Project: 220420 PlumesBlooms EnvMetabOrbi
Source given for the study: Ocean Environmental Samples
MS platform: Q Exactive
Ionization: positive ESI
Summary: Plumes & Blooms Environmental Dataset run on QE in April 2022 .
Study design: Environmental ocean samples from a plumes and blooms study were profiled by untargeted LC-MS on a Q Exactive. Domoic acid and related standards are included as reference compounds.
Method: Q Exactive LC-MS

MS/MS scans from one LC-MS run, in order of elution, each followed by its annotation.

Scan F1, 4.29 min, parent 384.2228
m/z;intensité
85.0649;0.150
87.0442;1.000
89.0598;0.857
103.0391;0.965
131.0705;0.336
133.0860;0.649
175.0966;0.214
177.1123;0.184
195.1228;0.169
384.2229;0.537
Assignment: C16H34NO9+; most likely C16H30O9 as [M+NH4]+. No structure assigned. Confidence 0.91.
Assigned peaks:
- 85.0649 = C5H9O+
- 87.0442 = C4H7O2+
- 89.0598 = C4H9O2+
- 103.0391 = C4H7O3+
- 131.0705 = C6H11O3+
- 175.0966 = C8H15O4+
- 177.1123 = C8H17O4+
- 195.1228 = C8H19O5+
- 384.2229 = C16H34NO9+ (precursor)
Possible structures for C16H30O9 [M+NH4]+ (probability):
- O=C1COCCOCCOCCOCCOCCOCCOCCO1 (in silico) 19%
- none of these 81%

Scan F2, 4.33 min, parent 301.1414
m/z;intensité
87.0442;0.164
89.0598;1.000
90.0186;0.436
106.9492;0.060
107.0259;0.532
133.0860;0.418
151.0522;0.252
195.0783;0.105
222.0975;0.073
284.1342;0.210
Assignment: C12H26ClO6+; most likely C12H25ClO6 as [M+H]+. No structure assigned. Likely class: Organooxygen compounds. Confidence 0.91.
Assigned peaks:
- 87.0442 = C4H7O2+
- 89.0598 = C4H9O2+
- 107.0259 = C4H8ClO+
- 151.0522 = C6H12ClO2+
- 195.0783 = C8H16ClO3+
Possible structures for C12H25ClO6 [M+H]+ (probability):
- OCCOCCOCCOCCOCCOCCCl 48%
- none of these 52%

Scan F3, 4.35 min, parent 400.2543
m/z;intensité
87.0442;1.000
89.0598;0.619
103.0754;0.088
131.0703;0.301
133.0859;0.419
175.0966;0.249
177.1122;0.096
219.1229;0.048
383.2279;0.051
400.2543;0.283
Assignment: C17H38NO9+; most likely C17H34O9 as [M+NH4]+. No structure assigned. Confidence 0.99.
Assigned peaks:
- 87.0442 = C4H7O2+
- 89.0598 = C4H9O2+
- 103.0754 = C5H11O2+
- 131.0703 = C6H11O3+
- 175.0966 = C8H15O4+
- 177.1122 = C8H17O4+
- 219.1229 = C10H19O5+
- 383.2279 = C17H35O9+ loss of NH3
- 400.2543 = C17H38NO9+ (precursor)
Possible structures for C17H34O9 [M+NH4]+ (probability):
- COCCOCCOCCOCCOCCOCCOCCC(=O)OC 30%
- none of these 70%

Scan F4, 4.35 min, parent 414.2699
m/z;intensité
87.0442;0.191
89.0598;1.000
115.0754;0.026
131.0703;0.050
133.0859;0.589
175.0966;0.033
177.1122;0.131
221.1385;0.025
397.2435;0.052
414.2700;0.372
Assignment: Composition C18H40NO9+; not identified further. Likely class: Organooxygen compounds. Confidence 0.99.
Assigned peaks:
- 87.0442 = C4H7O2+
- 89.0598 = C4H9O2+
- 131.0703 = C6H11O3+
- 177.1122 = C8H17O4+
- 397.2435 = C18H37O9+ loss of NH3
- 414.2700 = C18H40NO9+ (precursor)
Possible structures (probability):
- C=COCCOCCOCCOCCOCCOCCOCCOCCO as [M+NH4]+ 45%
- NCCOCCOCCOCCOCCOCCOCCOCCOCCO as [M+H]+ 21%
- CCCC(=O)OCCOCCOCCOCCOCCOCCOCCO as [M+NH4]+ 4%
- none of these 30%

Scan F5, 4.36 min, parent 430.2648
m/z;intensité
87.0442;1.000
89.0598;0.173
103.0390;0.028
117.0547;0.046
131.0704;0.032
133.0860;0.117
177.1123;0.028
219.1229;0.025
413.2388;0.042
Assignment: C18H40NO10+; most likely C18H36O10 as [M+NH4]+. No structure assigned. Confidence 1.00.
Assigned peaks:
- 87.0442 = C4H7O2+
- 89.0598 = C4H9O2+
- 117.0547 = C5H9O3+
- 413.2388 = C18H37O10+ loss of NH3
Possible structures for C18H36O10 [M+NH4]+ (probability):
- CC(=O)OCCOCCOCCOCCOCCOCCOCCOCCO (in silico) 19%
- OCCOCCOCCOC=COCCOCCOCCOCCOCCO 4%
- none of these 77%

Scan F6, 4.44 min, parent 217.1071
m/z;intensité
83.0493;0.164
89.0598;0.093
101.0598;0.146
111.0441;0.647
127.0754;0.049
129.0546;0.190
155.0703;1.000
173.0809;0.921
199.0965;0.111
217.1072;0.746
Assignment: Composition C10H17O5+; not identified further. Confidence 0.99.
Assigned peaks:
- 83.0493 = C5H7O+
- 89.0598 = C4H9O2+
- 101.0598 = C5H9O2+
- 111.0441 = C6H7O2+
- 127.0754 = C7H11O2+ loss of C3H6O3
- 129.0546 = C6H9O3+ loss of C4H8O2
- 155.0703 = C8H11O3+ loss of C2H6O2
- 173.0809 = C8H13O4+ loss of C2H4O
- 199.0965 = C10H15O4+ loss of H2O
- 217.1072 = C10H17O5+ (precursor)

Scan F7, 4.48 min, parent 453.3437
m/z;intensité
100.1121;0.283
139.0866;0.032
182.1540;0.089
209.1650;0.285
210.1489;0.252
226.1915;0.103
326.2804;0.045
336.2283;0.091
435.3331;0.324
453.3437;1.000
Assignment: Composition C24H45N4O4+; not identified further. Likely class: Lactams. Confidence 1.00.
Assigned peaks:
- 100.1121 = C6H14N+
- 139.0866 = C7H11N2O+
- 182.1540 = C11H20NO+
- 209.1650 = C12H21N2O+
- 210.1489 = C12H20NO2+
- 226.1915 = C12H24N3O+
- 326.2804 = C18H36N3O2+
- 336.2283 = C18H30N3O3+
- 435.3331 = C24H43N4O3+ loss of H2O
- 453.3437 = C24H45N4O4+ (precursor)

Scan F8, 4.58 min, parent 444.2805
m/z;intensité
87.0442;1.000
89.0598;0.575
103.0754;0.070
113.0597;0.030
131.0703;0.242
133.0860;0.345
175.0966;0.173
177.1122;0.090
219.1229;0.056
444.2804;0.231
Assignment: C19H42NO10+; most likely C19H38O10 as [M+NH4]+. No structure assigned. Confidence 0.92.
Assigned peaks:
- 87.0442 = C4H7O2+
- 89.0598 = C4H9O2+
- 103.0754 = C5H11O2+
- 131.0703 = C6H11O3+
- 175.0966 = C8H15O4+
- 177.1122 = C8H17O4+
- 219.1229 = C10H19O5+
- 444.2804 = C19H42NO10+ (precursor)
Possible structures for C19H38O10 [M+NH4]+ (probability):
- COCCOCCOCCOCCOCCOCCOCCOCCC(=O)OC 14%
- OCCOCCOCCOCCOCCOCCOCCOCCOCC1CO1 5%
- none of these 81%

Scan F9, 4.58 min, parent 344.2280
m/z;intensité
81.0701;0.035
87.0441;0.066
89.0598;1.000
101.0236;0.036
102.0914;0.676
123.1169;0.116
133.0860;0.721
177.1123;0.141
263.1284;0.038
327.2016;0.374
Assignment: Composition C14H34NO8+; not identified further. Likely class: Organooxygen compounds. Confidence 1.00.
Assigned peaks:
- 87.0441 = C4H7O2+
- 89.0598 = C4H9O2+
- 123.1169 = C9H15+
- 177.1123 = C8H17O4+
- 327.2016 = C14H31O8+ loss of NH3

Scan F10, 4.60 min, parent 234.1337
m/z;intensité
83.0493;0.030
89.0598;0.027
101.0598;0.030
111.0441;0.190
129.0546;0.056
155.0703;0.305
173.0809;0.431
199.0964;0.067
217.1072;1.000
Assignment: Composition C10H20NO5+; not identified further. Confidence 1.00.
Assigned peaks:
- 111.0441 = C6H7O2+
- 129.0546 = C6H9O3+
- 155.0703 = C8H11O3+ loss of C2H9NO2
- 173.0809 = C8H13O4+ loss of C2H7NO
- 199.0964 = C10H15O4+ loss of H2O + NH3
- 217.1072 = C10H17O5+ loss of NH3

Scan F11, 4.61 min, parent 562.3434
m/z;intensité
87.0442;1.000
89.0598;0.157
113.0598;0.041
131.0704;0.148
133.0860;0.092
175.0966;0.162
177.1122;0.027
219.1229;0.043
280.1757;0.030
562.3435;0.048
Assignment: C24H52NO13+; most likely C24H48O13 as [M+NH4]+. No structure assigned. Likely class: Organooxygen compounds. Confidence 0.97.
Assigned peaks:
- 87.0442 = C4H7O2+
- 89.0598 = C4H9O2+
- 113.0598 = C6H9O2+
- 131.0704 = C6H11O3+
- 175.0966 = C8H15O4+
- 219.1229 = C10H19O5+
- 562.3435 = C24H52NO13+ (precursor)
Possible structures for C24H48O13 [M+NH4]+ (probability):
- CC(=O)OCCOCCOCCOCCOCCOCCOCCOCCOCCOCCOCCO (in silico) 22%
- none of these 78%

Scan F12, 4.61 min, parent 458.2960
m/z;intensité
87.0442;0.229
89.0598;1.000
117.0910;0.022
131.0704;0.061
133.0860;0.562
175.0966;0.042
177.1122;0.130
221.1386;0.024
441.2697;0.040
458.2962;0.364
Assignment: C20H44NO10+; most likely C20H40O10 as [M+NH4]+. No structure assigned. Likely class: Organooxygen compounds. Confidence 0.92.
Assigned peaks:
- 87.0442 = C4H7O2+
- 89.0598 = C4H9O2+
- 131.0704 = C6H11O3+
- 175.0966 = C8H15O4+
- 177.1122 = C8H17O4+
- 441.2697 = C20H41O10+ loss of NH3
- 458.2962 = C20H44NO10+ (precursor)
Possible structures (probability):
- 1,4,7,10,13,16,19,22,25,28-decaoxacyclotriacontane, C1COCCOCCOCCOCCOCCOCCOCCOCCOCCO1 as [M+NH4]+ 15%
- NCCOCCOCCOCCOCCOCCOCCOCCOCCOCCO as [M+H]+ 11%
- C=COCCOCCOCCOCCOCCOCCOCCOCCOCCO as [M+NH4]+ (in silico) 8%
- none of these 66%

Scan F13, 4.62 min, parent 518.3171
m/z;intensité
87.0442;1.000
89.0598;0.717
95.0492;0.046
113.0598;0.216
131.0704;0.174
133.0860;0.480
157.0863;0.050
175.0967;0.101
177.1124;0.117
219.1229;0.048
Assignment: C22H48NO12+; most likely C22H44O12 as [M+NH4]+. No structure assigned. Confidence 0.96.
Assigned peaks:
- 87.0442 = C4H7O2+
- 89.0598 = C4H9O2+
- 95.0492 = C6H7O+
- 113.0598 = C6H9O2+
- 131.0704 = C6H11O3+
- 157.0863 = C8H13O3+
- 175.0967 = C8H15O4+
- 177.1124 = C8H17O4+
- 219.1229 = C10H19O5+
Possible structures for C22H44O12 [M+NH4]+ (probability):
- CC(=O)OCCOCCOCCOCCOCCOCCOCCOCCOCCOCCO (in silico) 21%
- COC(=O)CCOCCOCCOCCOCCOCCOCCOCCOCCOCCO 3%
- none of these 76%

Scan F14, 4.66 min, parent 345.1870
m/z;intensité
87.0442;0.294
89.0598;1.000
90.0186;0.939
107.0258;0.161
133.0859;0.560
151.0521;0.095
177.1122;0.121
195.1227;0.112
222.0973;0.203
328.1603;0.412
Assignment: C12H29N2O9+; most likely C12H25NO9 as [M+NH4]+. No structure assigned. Confidence 0.96.
Assigned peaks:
- 87.0442 = C4H7O2+
- 89.0598 = C4H9O2+
- 90.0186 = C2H4NO3+
- 177.1122 = C8H17O4+
- 195.1227 = C8H19O5+
- 328.1603 = C12H26NO9+ loss of NH3
Possible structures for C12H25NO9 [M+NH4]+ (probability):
- O=[N+]([O-])OCCOCCOCCOCCOCCOCCO (in silico) 12%
- none of these 88%

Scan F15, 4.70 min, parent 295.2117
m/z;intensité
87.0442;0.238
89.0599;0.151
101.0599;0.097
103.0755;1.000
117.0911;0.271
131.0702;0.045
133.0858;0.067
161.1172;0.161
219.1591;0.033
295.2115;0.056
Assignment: C14H31O6+; most likely C14H30O6 as [M+H]+. No structure assigned. Likely class: Organooxygen compounds. Confidence 0.96.
Assigned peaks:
- 87.0442 = C4H7O2+
- 89.0599 = C4H9O2+
- 101.0599 = C5H9O2+
- 103.0755 = C5H11O2+
- 117.0911 = C6H13O2+
- 131.0702 = C6H11O3+
- 161.1172 = C8H17O3+
- 295.2115 = C14H31O6+ (precursor)
Possible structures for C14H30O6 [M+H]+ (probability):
- CC(O)COC(C)COC(C)COC(C)COCCO (in silico) 14%
- CC(O)COCC(C)OCCOC(C)COCC(C)O 3%
- none of these 83%

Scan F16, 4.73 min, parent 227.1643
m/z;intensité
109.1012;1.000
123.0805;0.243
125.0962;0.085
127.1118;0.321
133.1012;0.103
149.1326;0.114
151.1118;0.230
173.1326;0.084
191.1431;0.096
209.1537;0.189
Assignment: Composition C13H23O3+; not identified further. Confidence 1.00.
Assigned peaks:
- 109.1012 = C8H13+
- 123.0805 = C8H11O+
- 125.0962 = C8H13O+
- 127.1118 = C8H15O+
- 149.1326 = C11H17+ loss of C2H6O3
- 151.1118 = C10H15O+ loss of C3H8O2
- 173.1326 = C13H17+ loss of 3 H2O
- 191.1431 = C13H19O+ loss of 2 H2O
- 209.1537 = C13H21O2+ loss of H2O

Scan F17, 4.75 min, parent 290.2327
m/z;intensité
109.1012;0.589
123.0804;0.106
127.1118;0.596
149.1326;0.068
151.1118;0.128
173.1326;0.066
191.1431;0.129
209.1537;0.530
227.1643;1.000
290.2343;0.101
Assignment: Best ion formula, uncertain: C15H32NO4+. Confidence 0.85.
Assigned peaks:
- 109.1012 = C8H13+
- 123.0804 = C8H11O+
- 127.1118 = C8H15O+
- 149.1326 = C11H17+
- 151.1118 = C10H15O+
- 173.1326 = C13H17+
- 191.1431 = C13H19O+ loss of C2H13NO3
- 209.1537 = C13H21O2+ loss of C2H11NO2
- 227.1643 = C13H23O3+ loss of C2H9NO
- 290.2343 = C15H32NO4+ (precursor)

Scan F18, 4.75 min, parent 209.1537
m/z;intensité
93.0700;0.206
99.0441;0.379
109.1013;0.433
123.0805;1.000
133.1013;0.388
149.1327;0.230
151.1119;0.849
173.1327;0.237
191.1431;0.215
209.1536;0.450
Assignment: Composition C13H21O2+; not identified further. Confidence 1.00. May be an in-source fragment of F16.
Assigned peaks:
- 93.0700 = C7H9+
- 99.0441 = C5H7O2+
- 109.1013 = C8H13+
- 123.0805 = C8H11O+ loss of C5H10O
- 149.1327 = C11H17+ loss of C2H4O2
- 151.1119 = C10H15O+ loss of C3H6O
- 173.1327 = C13H17+ loss of 2 H2O
- 191.1431 = C13H19O+ loss of H2O
- 209.1536 = C13H21O2+ (precursor)

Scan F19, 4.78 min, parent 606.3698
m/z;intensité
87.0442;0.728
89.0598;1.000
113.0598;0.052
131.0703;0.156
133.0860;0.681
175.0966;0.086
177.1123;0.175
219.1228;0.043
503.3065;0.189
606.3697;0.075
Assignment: C26H56NO14+; most likely C26H52O14 as [M+NH4]+. No structure assigned. Likely class: Carboxylic acids and derivatives. Confidence 0.96.
Assigned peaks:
- 87.0442 = C4H7O2+
- 89.0598 = C4H9O2+
- 113.0598 = C6H9O2+
- 131.0703 = C6H11O3+
- 175.0966 = C8H15O4+
- 177.1123 = C8H17O4+
- 219.1228 = C10H19O5+
- 503.3065 = C22H47O12+
- 606.3697 = C26H56NO14+ (precursor)
Possible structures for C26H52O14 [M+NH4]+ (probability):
- CC(=O)OCCOCCOCCOCCOCCOCCOCCOCCOCCOCCOCCOCCO (in silico) 23%
- none of these 77%

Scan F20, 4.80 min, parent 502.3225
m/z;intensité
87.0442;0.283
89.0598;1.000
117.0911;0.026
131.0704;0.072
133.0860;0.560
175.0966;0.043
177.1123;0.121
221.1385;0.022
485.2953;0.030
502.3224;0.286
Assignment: Composition C22H48NO11+; not identified further. Confidence 1.00.
Assigned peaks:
- 87.0442 = C4H7O2+
- 89.0598 = C4H9O2+
- 131.0704 = C6H11O3+
- 175.0966 = C8H15O4+
- 177.1123 = C8H17O4+
- 502.3224 = C22H48NO11+ (precursor)
Possible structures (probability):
- NCCOCCOCCOCCOCCOCCOCCOCCOCCOCCOCCO as [M+H]+ 14%
- C=COCCOCCOCCOCCOCCOCCOCCOCCOCCOCCO as [M+NH4]+ 14%
- 1,4,7,10,13,16,19,22,25,28,31-undecaoxacyclotritriacontane, C1COCCOCCOCCOCCOCCOCCOCCOCCOCCOCCO1 as [M+NH4]+ 6%
- CC(C)(C)OC(=O)COCCOCCOCCOCCOCCOCCOCCOCCO as [M+NH4]+ 3%
- none of these 63%

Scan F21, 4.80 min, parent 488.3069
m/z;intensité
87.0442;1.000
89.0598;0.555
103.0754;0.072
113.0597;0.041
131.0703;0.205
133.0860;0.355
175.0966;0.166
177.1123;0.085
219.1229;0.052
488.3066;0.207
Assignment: C21H46NO11+; most likely C21H42O11 as [M+NH4]+. No structure assigned. Confidence 0.97.
Assigned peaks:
- 87.0442 = C4H7O2+
- 89.0598 = C4H9O2+
- 103.0754 = C5H11O2+
- 113.0597 = C6H9O2+
- 131.0703 = C6H11O3+
- 175.0966 = C8H15O4+
- 177.1123 = C8H17O4+
- 219.1229 = C10H19O5+
- 488.3066 = C21H46NO11+ (precursor)
Possible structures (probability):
- OCCOCCOCCOCCOCCOCCOCCOCCOCCOCC1CO1 as [M+NH4]+ 6%
- COCCOCCOCCOCCOCCOCCOCCOCCOCCC(=O)OC as [M+NH4]+ 6%
- NCOCCOCCOCCOCCOCCOCCOCCOCCOCCOCCO as [M+H]+ 5%
- none of these 83%

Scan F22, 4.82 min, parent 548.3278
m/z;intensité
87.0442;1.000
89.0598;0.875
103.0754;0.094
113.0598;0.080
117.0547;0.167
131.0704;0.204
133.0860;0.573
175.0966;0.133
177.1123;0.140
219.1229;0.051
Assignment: C23H50NO13+; most likely C23H46O13 as [M+NH4]+. No structure assigned. Confidence 0.99.
Assigned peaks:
- 87.0442 = C4H7O2+
- 89.0598 = C4H9O2+
- 103.0754 = C5H11O2+
- 113.0598 = C6H9O2+
- 117.0547 = C5H9O3+
- 131.0704 = C6H11O3+
- 175.0966 = C8H15O4+
- 177.1123 = C8H17O4+
- 219.1229 = C10H19O5+
Possible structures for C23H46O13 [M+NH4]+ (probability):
- COC(=O)COCCOCCOCCOCCOCCOCCOCCOCCOCCOCCO 27%
- O=C(O)CCOCCOCCOCCOCCOCCOCCOCCOCCOCCOCCO 20%
- none of these 53%

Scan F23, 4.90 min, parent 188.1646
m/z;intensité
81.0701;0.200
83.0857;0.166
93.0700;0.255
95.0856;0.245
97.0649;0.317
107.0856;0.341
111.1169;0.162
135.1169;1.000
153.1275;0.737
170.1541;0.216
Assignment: Composition C10H22NO2+; not identified further. Confidence 1.00.
Assigned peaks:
- 81.0701 = C6H9+
- 83.0857 = C6H11+
- 93.0700 = C7H9+ loss of C3H13NO2
- 95.0856 = C7H11+ loss of C3H11NO2
- 97.0649 = C6H9O+ loss of C4H13NO
- 107.0856 = C8H11+ loss of C2H11NO2
- 111.1169 = C8H15+ loss of C2H7NO2
- 135.1169 = C10H15+ loss of 2 H2O + NH3
- 153.1275 = C10H17O+ loss of H2O + NH3
- 170.1541 = C10H20NO+ loss of H2O

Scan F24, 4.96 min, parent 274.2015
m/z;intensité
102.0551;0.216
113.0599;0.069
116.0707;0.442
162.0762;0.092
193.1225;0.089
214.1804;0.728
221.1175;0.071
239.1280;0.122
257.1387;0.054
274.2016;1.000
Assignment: C14H28NO4+; most likely C14H27NO4 as [M+H]+. No structure assigned. Confidence 0.94.
Assigned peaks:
- 102.0551 = C4H8NO2+
- 113.0599 = C6H9O2+
- 116.0707 = C5H10NO2+
- 162.0762 = C6H12NO4+
- 193.1225 = C12H17O2+ loss of C2H11NO2
- 214.1804 = C12H24NO2+ loss of C2H4O2
- 274.2016 = C14H28NO4+ (precursor)
Possible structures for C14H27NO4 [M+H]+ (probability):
- 3-[2-carboxyethyl(octyl)amino]propanoic acid, CCCCCCCCN(CCC(=O)O)CCC(=O)O 36%
- 3-[2-carboxyethyl(2-ethylhexyl)amino]propanoic acid, CCCCC(CC)CN(CCC(=O)O)CCC(=O)O 18%
- none of these 46%

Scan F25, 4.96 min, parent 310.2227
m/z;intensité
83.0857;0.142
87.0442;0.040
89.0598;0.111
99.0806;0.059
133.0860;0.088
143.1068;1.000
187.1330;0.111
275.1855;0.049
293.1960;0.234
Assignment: Ion C14H32NO6+; neutral C14H28O6, RDBE 1; structure open.
Assigned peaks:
- 83.0857 = C6H11+
- 89.0598 = C4H9O2+
- 99.0806 = C6H11O+
- 143.1068 = C8H15O2+
- 275.1855 = C14H27O5+ loss of H2O + NH3
- 293.1960 = C14H29O6+ loss of NH3

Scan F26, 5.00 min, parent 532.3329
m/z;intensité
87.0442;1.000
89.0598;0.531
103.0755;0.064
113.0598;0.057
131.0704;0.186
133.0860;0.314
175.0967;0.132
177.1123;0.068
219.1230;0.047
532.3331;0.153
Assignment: C23H50NO12+; most likely C23H46O12 as [M+NH4]+. No structure assigned. Confidence 0.97.
Assigned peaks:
- 87.0442 = C4H7O2+
- 89.0598 = C4H9O2+
- 103.0755 = C5H11O2+
- 113.0598 = C6H9O2+
- 131.0704 = C6H11O3+
- 175.0967 = C8H15O4+
- 177.1123 = C8H17O4+
- 219.1230 = C10H19O5+
- 532.3331 = C23H50NO12+ (precursor)
Possible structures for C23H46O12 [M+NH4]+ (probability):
- CCOC(=O)CCOCCOCCOCCOCCOCCOCCOCCOCCOCCO 13%
- OCCOCCOCCOCCOCCOCCOCCOCCOCCOCCOCC1CO1 9%
- COCCOCCOCCOCCOCCOCCOCCOCCOCCOCCC(=O)OC 4%
- none of these 74%

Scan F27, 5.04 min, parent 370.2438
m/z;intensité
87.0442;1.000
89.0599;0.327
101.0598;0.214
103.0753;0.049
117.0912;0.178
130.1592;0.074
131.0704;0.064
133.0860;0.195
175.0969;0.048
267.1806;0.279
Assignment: Composition C16H36NO8+; not identified further. Confidence 0.93.
Assigned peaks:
- 87.0442 = C4H7O2+
- 89.0599 = C4H9O2+
- 101.0598 = C5H9O2+
- 103.0753 = C5H11O2+
- 117.0912 = C6H13O2+
- 131.0704 = C6H11O3+
- 175.0969 = C8H15O4+
- 267.1806 = C12H27O6+

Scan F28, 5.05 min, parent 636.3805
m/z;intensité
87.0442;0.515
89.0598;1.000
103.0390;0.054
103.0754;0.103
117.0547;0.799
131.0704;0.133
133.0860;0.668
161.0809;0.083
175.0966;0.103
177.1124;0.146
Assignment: C27H58NO15+; most likely C27H54O15 as [M+NH4]+. No structure assigned. Confidence 0.96.
Assigned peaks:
- 87.0442 = C4H7O2+
- 89.0598 = C4H9O2+
- 103.0390 = C4H7O3+
- 103.0754 = C5H11O2+
- 117.0547 = C5H9O3+
- 131.0704 = C6H11O3+
- 161.0809 = C7H13O4+
- 175.0966 = C8H15O4+
- 177.1124 = C8H17O4+
Possible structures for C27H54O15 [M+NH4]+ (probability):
- O=C(O)CCOCCOCCOCCOCCOCCOCCOCCOCCOCCOCCOCCOCCO 13%
- COC(=O)COCCOCCOCCOCCOCCOCCOCCOCCOCCOCCOCCOCCO 13%
- none of these 74%

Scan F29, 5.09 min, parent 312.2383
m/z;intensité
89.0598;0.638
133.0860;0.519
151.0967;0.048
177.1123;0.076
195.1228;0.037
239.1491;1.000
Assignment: C14H34NO6+; most likely C14H30O6 as [M+NH4]+. No structure assigned. Likely class: Organooxygen compounds. Confidence 0.98.
Assigned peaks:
- 89.0598 = C4H9O2+
- 151.0967 = C6H15O4+
- 239.1491 = C10H23O6+ loss of C4H11N

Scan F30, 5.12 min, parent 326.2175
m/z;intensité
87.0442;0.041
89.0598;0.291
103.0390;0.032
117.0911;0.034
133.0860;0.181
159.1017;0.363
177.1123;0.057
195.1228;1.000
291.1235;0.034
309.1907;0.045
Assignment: Best ion formula, uncertain: C14H32NO7+. Confidence 0.56.
Assigned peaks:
- 87.0442 = C4H7O2+
- 89.0598 = C4H9O2+
- 159.1017 = C8H15O3+
- 177.1123 = C8H17O4+
- 195.1228 = C8H19O5+
- 309.1907 = C14H29O7+ loss of NH3

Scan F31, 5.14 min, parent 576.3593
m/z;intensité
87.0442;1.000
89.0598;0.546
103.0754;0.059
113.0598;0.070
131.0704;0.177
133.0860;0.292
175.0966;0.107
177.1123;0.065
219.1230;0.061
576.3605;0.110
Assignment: C25H54NO13+; most likely C25H50O13 as [M+NH4]+. No structure assigned. Confidence 0.96.
Assigned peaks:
- 87.0442 = C4H7O2+
- 89.0598 = C4H9O2+
- 103.0754 = C5H11O2+
- 113.0598 = C6H9O2+
- 131.0704 = C6H11O3+
- 175.0966 = C8H15O4+
- 177.1123 = C8H17O4+
- 219.1230 = C10H19O5+
- 576.3605 = C25H54NO13+ (precursor)
Possible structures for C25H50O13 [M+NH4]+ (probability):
- COCCOCCOCCOCCOCCOCCOCCOCCOCCOCCOCCC(=O)OC 5%
- OCCOCCOCCOCCOCCOCCOCCOCCOCCOCCOCCOCC1CO1 5%
- CCOC(=O)CCOCCOCCOCCOCCOCCOCCOCCOCCOCCOCCO 5%
- COCCOCCOCCOCCOCCOCCOCCOCCOCCOCCOCCOC(C)=O 3%
- none of these 82%

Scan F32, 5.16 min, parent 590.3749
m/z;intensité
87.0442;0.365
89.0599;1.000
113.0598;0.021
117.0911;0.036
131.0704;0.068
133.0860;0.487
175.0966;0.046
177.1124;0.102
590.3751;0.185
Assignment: C26H56NO13+; most likely C26H52O13 as [M+NH4]+. No structure assigned. Confidence 0.95.
Assigned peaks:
- 87.0442 = C4H7O2+
- 89.0599 = C4H9O2+
- 131.0704 = C6H11O3+
- 175.0966 = C8H15O4+
- 177.1124 = C8H17O4+
- 590.3751 = C26H56NO13+ (precursor)
Possible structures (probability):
- CC(C)(C)OC(=O)COCCOCCOCCOCCOCCOCCOCCOCCOCCOCCO as [M+NH4]+ 19%
- NCCOCCOCCOCCOCCOCCOCCOCCOCCOCCOCCOCCOCCO as [M+H]+ 7%
- CCOCCOCCOCCOCCOCCOCCOCCOCCOCCOCCOCCC(=O)OC as [M+NH4]+ 5%
- OCCOCCOCCOCCOCCOCCNCCOCCOCCOCCOCCOCCOCCO as [M+H]+ 4%
- C1COCCOCCOCCOCCOCCOCCOCCOCCOCCOCCOCCOCCO1 as [M+NH4]+ 4%
- none of these 61%

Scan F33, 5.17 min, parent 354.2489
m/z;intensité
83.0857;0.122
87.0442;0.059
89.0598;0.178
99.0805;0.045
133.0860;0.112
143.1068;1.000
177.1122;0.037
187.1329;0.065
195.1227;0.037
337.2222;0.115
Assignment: C16H36NO7+; most likely C16H32O7 as [M+NH4]+. No structure assigned. Confidence 0.95.
Assigned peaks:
- 83.0857 = C6H11+
- 87.0442 = C4H7O2+
- 89.0598 = C4H9O2+
- 99.0805 = C6H11O+
- 143.1068 = C8H15O2+
- 187.1329 = C10H19O3+
- 337.2222 = C16H33O7+ loss of NH3
Possible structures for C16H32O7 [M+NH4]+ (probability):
- CCCCCC(=O)OCCOCCOCCOCCOCCO 11%
- none of these 89%

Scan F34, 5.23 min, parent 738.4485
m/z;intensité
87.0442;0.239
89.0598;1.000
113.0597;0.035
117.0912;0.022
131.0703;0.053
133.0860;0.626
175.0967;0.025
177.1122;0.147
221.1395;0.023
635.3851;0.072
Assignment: C32H68NO17+; most likely C32H64O17 as [M+NH4]+. No structure assigned. Likely class: Organooxygen compounds. Confidence 0.92.
Assigned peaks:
- 87.0442 = C4H7O2+
- 89.0598 = C4H9O2+
- 131.0703 = C6H11O3+
- 177.1122 = C8H17O4+
- 635.3851 = C28H59O15+
Possible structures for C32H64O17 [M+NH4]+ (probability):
- CC(=O)OCCOCCOCCOCCOCCOCCOCCOCCOCCOCCOCCOCCOCCOCCOCCO 44%
- none of these 56%

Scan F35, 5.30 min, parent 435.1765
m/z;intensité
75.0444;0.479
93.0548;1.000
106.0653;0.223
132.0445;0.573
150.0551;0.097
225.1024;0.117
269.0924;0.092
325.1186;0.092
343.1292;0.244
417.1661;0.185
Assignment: C21H27N2O8+; most likely C21H26N2O8 as [M+H]+. No structure assigned. Likely class: Benzene and substituted derivatives. Confidence 0.87.
Assigned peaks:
- 75.0444 = C3H7O2+
- 93.0548 = C3H9O3+
- 106.0653 = C7H8N+
- 132.0445 = C8H6NO+
- 150.0551 = C8H8NO2+
- 225.1024 = C14H13N2O+
- 269.0924 = C15H13N2O3+
- 325.1186 = C18H17N2O4+
- 343.1292 = C18H19N2O5+ loss of C3H8O3
- 417.1661 = C21H25N2O7+ loss of H2O
Possible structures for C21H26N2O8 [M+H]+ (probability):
- O=C(Nc1ccc(Cc2ccc(NC(=O)OCC(O)CO)cc2)cc1)OCC(O)CO (in silico) 20%
- O=C(Nc1ccc(Cc2ccc(NC(=O)OC(CO)CO)cc2)cc1)OC(CO)CO 3%
- none of these 77%

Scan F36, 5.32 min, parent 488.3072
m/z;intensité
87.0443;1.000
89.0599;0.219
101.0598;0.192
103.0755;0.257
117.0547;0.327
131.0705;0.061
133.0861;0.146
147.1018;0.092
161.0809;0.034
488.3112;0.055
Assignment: C21H46NO11+; most likely C21H42O11 as [M+NH4]+. No structure assigned. Confidence 0.92.
Assigned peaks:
- 87.0443 = C4H7O2+
- 89.0599 = C4H9O2+
- 101.0598 = C5H9O2+
- 103.0755 = C5H11O2+
- 117.0547 = C5H9O3+
- 131.0705 = C6H11O3+
- 147.1018 = C7H15O3+
- 488.3112 = C21H46NO11+ (precursor)
Possible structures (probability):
- OCCOCCOCCOCCOCCOCCOCCOCCOCCOCC1CO1 as [M+NH4]+ 6%
- COCCOCCOCCOCCOCCOCCOCCOCCOCCC(=O)OC as [M+NH4]+ 6%
- NCOCCOCCOCCOCCOCCOCCOCCOCCOCCOCCO as [M+H]+ 5%
- none of these 83%

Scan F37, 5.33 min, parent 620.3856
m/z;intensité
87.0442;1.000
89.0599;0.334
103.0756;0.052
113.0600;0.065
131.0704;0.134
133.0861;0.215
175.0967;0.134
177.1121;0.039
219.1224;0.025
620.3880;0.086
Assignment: C27H58NO14+; most likely C27H54O14 as [M+NH4]+. No structure assigned. Confidence 0.96.
Assigned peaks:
- 87.0442 = C4H7O2+
- 89.0599 = C4H9O2+
- 103.0756 = C5H11O2+
- 113.0600 = C6H9O2+
- 131.0704 = C6H11O3+
- 175.0967 = C8H15O4+
- 620.3880 = C27H58NO14+ (precursor)
Possible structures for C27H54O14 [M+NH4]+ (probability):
- COCCOCCOCCOCCOCCOCCOCCOCCOCCOCCOCCOCCOC(C)=O 7%
- CCOC(=O)CCOCCOCCOCCOCCOCCOCCOCCOCCOCCOCCOCCO 3%
- none of these 90%

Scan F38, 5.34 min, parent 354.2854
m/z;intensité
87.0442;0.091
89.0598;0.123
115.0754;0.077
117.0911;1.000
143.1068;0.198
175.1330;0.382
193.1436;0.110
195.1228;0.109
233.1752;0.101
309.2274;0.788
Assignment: C17H40NO6+; most likely C17H36O6 as [M+NH4]+. No structure assigned. Likely class: Organooxygen compounds. Confidence 0.95.
Assigned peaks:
- 87.0442 = C4H7O2+
- 89.0598 = C4H9O2+
- 115.0754 = C6H11O2+
- 117.0911 = C6H13O2+
- 143.1068 = C8H15O2+
- 175.1330 = C9H19O3+
- 193.1436 = C9H21O4+
- 195.1228 = C8H19O5+
- 309.2274 = C15H33O6+ loss of C2H7N
Possible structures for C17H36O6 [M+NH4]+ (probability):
- CCOCC(C)OCC(C)OCC(C)OCC(C)OCC(C)O 43%
- CCOC(C)COC(C)COC(C)COC(C)COC(C)CO 11%
- CCOCCCOCCCOCCCOCCCOCCCO (in silico) 3%
- none of these 43%
